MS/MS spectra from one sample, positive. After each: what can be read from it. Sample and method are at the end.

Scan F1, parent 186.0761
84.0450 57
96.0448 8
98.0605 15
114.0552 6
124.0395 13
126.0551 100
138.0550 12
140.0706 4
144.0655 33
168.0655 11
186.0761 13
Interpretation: Ion formula C8H12NO4+; adduct and structure open. Retention 3.6 min.
Peaks: 186.0761 C8H12NO4+ (precursor); 168.0655 C8H10NO3+ (loss of H2O); 144.0655 C6H10NO3+ (loss of C2H2O); 140.0706 C7H10NO2+ (loss of CH2O2); 138.0550 C7H8NO2+ (loss of CH4O2); 126.0551 C6H8NO2+ (loss of C2H4O2); 124.0395 C6H6NO2+ (loss of C2H6O2); 114.0552 C5H8NO2+ (loss of C3H4O2); 98.0605 C5H8NO+ (loss of C3H4O3); 96.0448 C5H6NO+ (loss of C3H6O3); 84.0450 C4H6NO+ (loss of C4H6O3)

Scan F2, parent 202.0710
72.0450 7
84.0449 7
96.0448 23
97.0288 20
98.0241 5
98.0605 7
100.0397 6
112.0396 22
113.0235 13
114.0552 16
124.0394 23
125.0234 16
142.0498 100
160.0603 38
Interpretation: Ion formula C8H12NO5+; adduct and structure open. Retention 3.8 min.
Peaks: 160.0603 C6H10NO4+ (loss of C2H2O); 142.0498 C6H8NO3+ (loss of C2H4O2); 125.0234 C6H5O3+ (loss of C2H7NO2); 124.0394 C6H6NO2+ (loss of C2H6O3); 114.0552 C5H8NO2+ (loss of C3H4O3); 113.0235 C5H5O3+ (loss of C3H7NO2); 112.0396 C5H6NO2+ (loss of C3H6O3); 100.0397 C4H6NO2+ (loss of C4H6O3); 98.0605 C5H8NO+ (loss of C3H4O4); 98.0241 C4H4NO2+ (loss of C4H8O3); 97.0288 C5H5O2+ (loss of C3H7NO3); 96.0448 C5H6NO+ (loss of C3H6O4); 84.0449 C4H6NO+ (loss of C4H6O4); 72.0450 C3H6NO+ (loss of C5H6O4)
Possible structures (probability): CC(=O)NC1C(=O)OC(CO)C(O)C1O as [M+H-H2O]+ 0.29; CC(=O)NC1=CC(O)C(CO)OC1=O as [M+H]+ 0.12; CC(=O)NC1C2OCC(O2)C2OC12O as [M+H]+ 0.05; something else 0.54

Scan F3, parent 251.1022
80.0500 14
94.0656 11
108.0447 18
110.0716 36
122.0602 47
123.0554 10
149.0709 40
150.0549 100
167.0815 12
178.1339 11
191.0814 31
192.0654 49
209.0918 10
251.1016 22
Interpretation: Ion formula C12H15N2O4+; adduct and structure open. Retention 3.8 min.
Peaks: 251.1016 C12H15N2O4+ (precursor); 209.0918 C10H13N2O3+ (loss of C2H2O); 192.0654 C10H10NO3+ (loss of C2H5NO); 191.0814 C10H11N2O2+ (loss of C2H4O2); 167.0815 C8H11N2O2+ (loss of C4H4O2); 150.0549 C8H8NO2+ (loss of C4H7NO2); 149.0709 C8H9N2O+ (loss of C4H6O3); 123.0554 C6H7N2O+ (loss of C6H8O3); 122.0602 C7H8NO+ (loss of C5H7NO3); 108.0447 C6H6NO+ (loss of C6H9NO3); 94.0656 C6H8N+ (loss of C6H7NO4); 80.0500 C5H6N+ (loss of C7H9NO4)

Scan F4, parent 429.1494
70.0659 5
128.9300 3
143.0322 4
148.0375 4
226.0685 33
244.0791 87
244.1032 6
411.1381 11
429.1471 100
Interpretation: Ion C16H26N2NaO10+, likely [M+Na]+ of C16H26N2O10; structure open. Retention 3.8 min.
Peaks: 429.1471 C16H26N2NaO10+ (precursor); 411.1381 C16H24N2NaO9+ (loss of H2O); 244.1032 C7H18NO8+ (loss of C9H8NNaO2); 244.0791 C8H15NNaO6+ (loss of C8H11NO4); 226.0685 C8H13NNaO5+; 148.0375 C6H7NNaO2+; 143.0322 C4H8NaO4+; 70.0659 C4H8N+
Possible structures for C16H26N2O10 [M+Na]+ (probability): CC(=O)NC1C(OC2C(CO)OC3OC(C)=NC3C2O)OC(CO)C(O)C1O 0.25; CC(=O)NC1C(OC2C3COC(O3)C(NC(C)=O)C2O)OC(CO)C(O)C1O 0.04; something else 0.71

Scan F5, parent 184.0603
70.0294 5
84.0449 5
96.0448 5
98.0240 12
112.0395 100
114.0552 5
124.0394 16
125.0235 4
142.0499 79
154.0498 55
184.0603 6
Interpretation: Ion formula C8H10NO4+; adduct and structure open. Retention 3.8 min.
Peaks: 184.0603 C8H10NO4+ (precursor); 154.0498 C7H8NO3+ (loss of CH2O); 142.0499 C6H8NO3+ (loss of C2H2O); 124.0394 C6H6NO2+ (loss of C2H4O2); 114.0552 C5H8NO2+ (loss of C3H2O2); 112.0395 C5H6NO2+ (loss of C3H4O2); 98.0240 C4H4NO2+ (loss of C4H6O2); 96.0448 C5H6NO+ (loss of C3H4O3); 84.0449 C4H6NO+ (loss of C4H4O3); 70.0294 C3H4NO+ (loss of C5H6O3)

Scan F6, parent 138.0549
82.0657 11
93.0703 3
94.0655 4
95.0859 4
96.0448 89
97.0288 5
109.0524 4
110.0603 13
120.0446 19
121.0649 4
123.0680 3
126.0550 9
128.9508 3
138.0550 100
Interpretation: Ion formula C7H8NO2+; adduct and structure open. Possibly formed in the source. Retention 3.9 min.
Peaks: 138.0550 C7H8NO2+ (precursor); 120.0446 C7H6NO+ (loss of H2O); 110.0603 C6H8NO+ (loss of CO); 97.0288 C5H5O2+ (loss of C2H3N); 96.0448 C5H6NO+ (loss of C2H2O); 94.0655 C6H8N+ (loss of CO2); 82.0657 C5H8N+ (loss of C2O2)

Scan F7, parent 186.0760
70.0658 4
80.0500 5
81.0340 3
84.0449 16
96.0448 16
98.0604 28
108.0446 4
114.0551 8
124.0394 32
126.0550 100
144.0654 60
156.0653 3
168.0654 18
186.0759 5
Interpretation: Ion formula C8H12NO4+; adduct and structure open. Retention 4.0 min.
Peaks: 186.0759 C8H12NO4+ (precursor); 168.0654 C8H10NO3+ (loss of H2O); 144.0654 C6H10NO3+ (loss of C2H2O); 126.0550 C6H8NO2+ (loss of C2H4O2); 124.0394 C6H6NO2+ (loss of C2H6O2); 114.0551 C5H8NO2+ (loss of C3H4O2); 98.0604 C5H8NO+ (loss of C3H4O3); 96.0448 C5H6NO+ (loss of C3H6O3); 84.0449 C4H6NO+ (loss of C4H6O3); 80.0500 C5H6N+ (loss of C3H6O4); 70.0658 C4H8N+ (loss of C4H4O4)

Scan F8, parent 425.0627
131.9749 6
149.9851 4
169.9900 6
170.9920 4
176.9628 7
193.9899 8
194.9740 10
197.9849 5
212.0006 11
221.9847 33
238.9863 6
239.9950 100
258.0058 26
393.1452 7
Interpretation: No annotation. Retention 4.0 min.

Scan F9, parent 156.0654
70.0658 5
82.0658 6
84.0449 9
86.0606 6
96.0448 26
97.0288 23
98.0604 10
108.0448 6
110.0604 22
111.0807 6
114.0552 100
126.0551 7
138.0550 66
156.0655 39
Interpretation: Ion formula C7H10NO3+; adduct and structure open. Retention 4.1 min.
Peaks: 156.0655 C7H10NO3+ (precursor); 138.0550 C7H8NO2+ (loss of H2O); 126.0551 C6H8NO2+ (loss of CH2O); 114.0552 C5H8NO2+ (loss of C2H2O); 110.0604 C6H8NO+ (loss of CH2O2); 108.0448 C6H6NO+ (loss of CH4O2); 98.0604 C5H8NO+ (loss of C2H2O2); 97.0288 C5H5O2+ (loss of C2H5NO); 96.0448 C5H6NO+ (loss of C2H4O2); 86.0606 C4H8NO+ (loss of C3H2O2); 84.0449 C4H6NO+ (loss of C3H4O2); 82.0658 C5H8N+ (loss of C2H2O3); 70.0658 C4H8N+ (loss of C3H2O3)

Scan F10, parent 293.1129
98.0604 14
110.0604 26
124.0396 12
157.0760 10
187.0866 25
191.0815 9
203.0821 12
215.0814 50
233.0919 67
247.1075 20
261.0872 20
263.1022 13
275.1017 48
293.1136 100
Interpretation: Ion formula C14H17N2O5+; adduct and structure open. Retention 4.1 min.
Peaks: 293.1136 C14H17N2O5+ (precursor); 263.1022 C13H15N2O4+ (loss of CH2O); 261.0872 C13H13N2O4+ (loss of CH4O); 247.1075 C13H15N2O3+ (loss of CH2O2); 233.0919 C12H13N2O3+ (loss of C2H4O2); 215.0814 C12H11N2O2+ (loss of C2H6O3); 203.0821 C11H11N2O2+ (loss of C3H6O3); 191.0815 C10H11N2O2+ (loss of C4H6O3); 187.0866 C11H11N2O+ (loss of C3H6O4); 157.0760 C10H9N2+ (loss of C4H8O5); 124.0396 C6H6NO2+ (loss of C8H11NO3); 110.0604 C6H8NO+ (loss of C8H9NO4); 98.0604 C5H8NO+ (loss of C9H9NO4)

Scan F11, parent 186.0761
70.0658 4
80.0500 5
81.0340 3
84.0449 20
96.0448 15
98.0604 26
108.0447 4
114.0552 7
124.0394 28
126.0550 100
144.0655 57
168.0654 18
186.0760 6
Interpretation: Ion formula C8H12NO4+; adduct and structure open. Retention 4.4 min.
Peaks: 186.0760 C8H12NO4+ (precursor); 168.0654 C8H10NO3+ (loss of H2O); 144.0655 C6H10NO3+ (loss of C2H2O); 126.0550 C6H8NO2+ (loss of C2H4O2); 124.0394 C6H6NO2+ (loss of C2H6O2); 114.0552 C5H8NO2+ (loss of C3H4O2); 98.0604 C5H8NO+ (loss of C3H4O3); 96.0448 C5H6NO+ (loss of C3H6O3); 84.0449 C4H6NO+ (loss of C4H6O3); 80.0500 C5H6N+ (loss of C3H6O4)

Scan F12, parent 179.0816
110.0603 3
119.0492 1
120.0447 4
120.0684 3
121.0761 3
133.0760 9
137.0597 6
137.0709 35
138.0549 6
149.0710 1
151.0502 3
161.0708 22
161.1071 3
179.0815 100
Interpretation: Ion formula C9H11N2O2+; adduct and structure open. Retention 4.4 min.
Peaks: 179.0815 C9H11N2O2+ (precursor); 161.0708 C9H9N2O+ (loss of H2O); 151.0502 C7H7N2O2+ (loss of C2H4); 138.0549 C7H8NO2+ (loss of C2H3N); 137.0709 C7H9N2O+ (loss of C2H2O); 137.0597 C8H9O2+ (loss of CH2N2); 133.0760 C8H9N2+ (loss of CH2O2); 121.0761 C7H9N2+ (loss of C2H2O2); 120.0447 C7H6NO+ (loss of C2H5NO); 119.0492 C8H7O+ (loss of CH4N2O); 110.0603 C6H8NO+ (loss of C3H3NO)

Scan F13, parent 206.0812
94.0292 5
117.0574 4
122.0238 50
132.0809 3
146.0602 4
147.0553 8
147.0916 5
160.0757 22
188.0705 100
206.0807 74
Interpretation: Ion C11H12NO3+, likely [M+H]+ of C11H11NO3; structure open. Retention 4.5 min.
Peaks: 206.0807 C11H12NO3+ (precursor); 188.0705 C11H10NO2+ (loss of H2O); 160.0757 C10H10NO+ (loss of CH2O2); 122.0238 C6H4NO2+ (loss of C5H8O); 94.0292 C5H4NO+ (loss of C6H8O2)
Possible structures for C11H11NO3 [M+H]+ (probability): C#CCCC(=O)Nc1c(O)cccc1O (in silico) 0.14; 3-[(4-hydroxyanilino)methylidene]oxolan-2-one, O=C1OCCC1=CNc1ccc(O)cc1 0.05; something else 0.81

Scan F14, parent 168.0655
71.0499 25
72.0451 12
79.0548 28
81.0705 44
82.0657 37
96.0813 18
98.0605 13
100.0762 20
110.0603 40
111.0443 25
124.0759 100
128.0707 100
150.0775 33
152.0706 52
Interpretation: Ion formula C8H10NO3+; adduct and structure open. Retention 4.6 min.
Peaks: 124.0759 C7H10NO+ (loss of CO2); 111.0443 C6H7O2+ (loss of C2H3NO); 110.0603 C6H8NO+ (loss of C2H2O2); 98.0605 C5H8NO+ (loss of C3H2O2); 96.0813 C6H10N+ (loss of C2O3); 82.0657 C5H8N+ (loss of C3H2O3); 81.0705 C6H9+ (loss of C2HNO3); 79.0548 C6H7+ (loss of C2H3NO3); 72.0451 C3H6NO+ (loss of C5H4O2); 71.0499 C4H7O+ (loss of C4H3NO2)

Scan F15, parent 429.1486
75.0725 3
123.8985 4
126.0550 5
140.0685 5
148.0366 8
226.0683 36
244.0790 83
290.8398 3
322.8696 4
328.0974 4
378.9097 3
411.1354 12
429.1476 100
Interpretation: Ion C16H26N2NaO10+, likely [M+Na]+ of C16H26N2O10; structure open. Class: Organooxygen compounds. Retention 4.7 min.
Peaks: 429.1476 C16H26N2NaO10+ (precursor); 244.0790 C8H15NNaO6+ (loss of C8H11NO4); 226.0683 C8H13NNaO5+; 148.0366 C6H7NNaO2+; 140.0685 C5H11NNaO2+; 126.0550 C6H8NO2+
Possible structures for C16H26N2O10 [M+Na]+ (probability): CC(=O)NC1C(OC2C(CO)OC3OC(C)=NC3C2O)OC(CO)C(O)C1O 0.25; CC(=O)NC1C(OC2C3COC(O3)C(NC(C)=O)C2O)OC(CO)C(O)C1O 0.04; something else 0.71

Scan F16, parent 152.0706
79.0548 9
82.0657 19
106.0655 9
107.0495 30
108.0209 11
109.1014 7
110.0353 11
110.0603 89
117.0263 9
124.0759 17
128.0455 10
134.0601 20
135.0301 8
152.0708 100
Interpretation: Ion formula C8H10NO2+; adduct and structure open. Possibly an in-source product of F14. Retention 4.7 min.
Peaks: 152.0708 C8H10NO2+ (precursor); 134.0601 C8H8NO+ (loss of H2O); 124.0759 C7H10NO+ (loss of CO); 110.0603 C6H8NO+ (loss of C2H2O); 108.0209 C6H4O2+•; 107.0495 C7H7O+ (loss of CH3NO); 106.0655 C7H8N+ (loss of CH2O2); 82.0657 C5H8N+ (loss of C3H2O2); 79.0548 C6H7+ (loss of C2H3NO2)

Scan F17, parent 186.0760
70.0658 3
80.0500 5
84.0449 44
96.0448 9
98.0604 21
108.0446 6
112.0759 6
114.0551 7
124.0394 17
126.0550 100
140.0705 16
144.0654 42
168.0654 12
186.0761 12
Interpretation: Ion formula C8H12NO4+; adduct and structure open. Retention 4.8 min.
Peaks: 186.0761 C8H12NO4+ (precursor); 168.0654 C8H10NO3+ (loss of H2O); 144.0654 C6H10NO3+ (loss of C2H2O); 140.0705 C7H10NO2+ (loss of CH2O2); 126.0550 C6H8NO2+ (loss of C2H4O2); 124.0394 C6H6NO2+ (loss of C2H6O2); 114.0551 C5H8NO2+ (loss of C3H4O2); 112.0759 C6H10NO+ (loss of C2H2O3); 108.0446 C6H6NO+ (loss of C2H6O3); 98.0604 C5H8NO+ (loss of C3H4O3); 96.0448 C5H6NO+ (loss of C3H6O3); 84.0449 C4H6NO+ (loss of C4H6O3); 80.0500 C5H6N+ (loss of C3H6O4)

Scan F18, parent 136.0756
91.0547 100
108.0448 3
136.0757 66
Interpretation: Ion formula C8H10NO+; adduct and structure open. Class: Benzene and substituted derivatives. Retention 4.9 min.
Peaks: 136.0757 C8H10NO+ (precursor); 91.0547 C7H7+ (loss of CH3NO)

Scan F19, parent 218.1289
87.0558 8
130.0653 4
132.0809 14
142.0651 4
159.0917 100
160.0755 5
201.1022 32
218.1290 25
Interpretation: Ion C12H16N3O+, likely [M+H]+ of C12H15N3O; structure open. Class: Indoles and derivatives. Retention 4.9 min.
Peaks: 218.1290 C12H16N3O+ (precursor); 201.1022 C12H13N2O+ (loss of NH3); 160.0755 C10H10NO+ (loss of C2H6N2); 159.0917 C10H11N2+ (loss of C2H5NO); 132.0809 C9H10N+ (loss of C3H6N2O); 87.0558 C3H7N2O+ (loss of C9H9N)
Possible structures for C12H15N3O [M+H]+ (probability): N'-[2-(1H-indol-3-yl)ethyl]acetohydrazide, CC(=O)NNCCc1c[nH]c2ccccc12 0.30; N-[2-(5-amino-1H-indol-3-yl)ethyl]acetamide, CC(=O)NCCc1c[nH]c2ccc(N)cc12 0.18; 3-amino-4-(1H-indol-3-yl)butanamide, NC(=O)CC(N)Cc1c[nH]c2ccccc12 (in silico) 0.03; something else 0.49

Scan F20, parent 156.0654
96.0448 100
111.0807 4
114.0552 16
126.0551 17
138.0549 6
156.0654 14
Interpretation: Level 3: related to the [M+H-2H2O]+ ion of pantothenic acid, CC(C)(CO)C(O)C(=O)NCCC(=O)O, with -C2H4 (-28.0313 Da). That gives C7H10NO3+. Treat the relationship as a lead only. Retention 5.0 min.
Peaks: 156.0654 C7H10NO3+ (precursor); 138.0549 C7H8NO2+ (loss of H2O); 114.0552 C5H8NO2+ (loss of C2H2O); 96.0448 C5H6NO+ (loss of C2H4O2)

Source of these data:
MS platform: Q Exactive
Extract: methanol
Run type: medium control
Medium: YMS
Study: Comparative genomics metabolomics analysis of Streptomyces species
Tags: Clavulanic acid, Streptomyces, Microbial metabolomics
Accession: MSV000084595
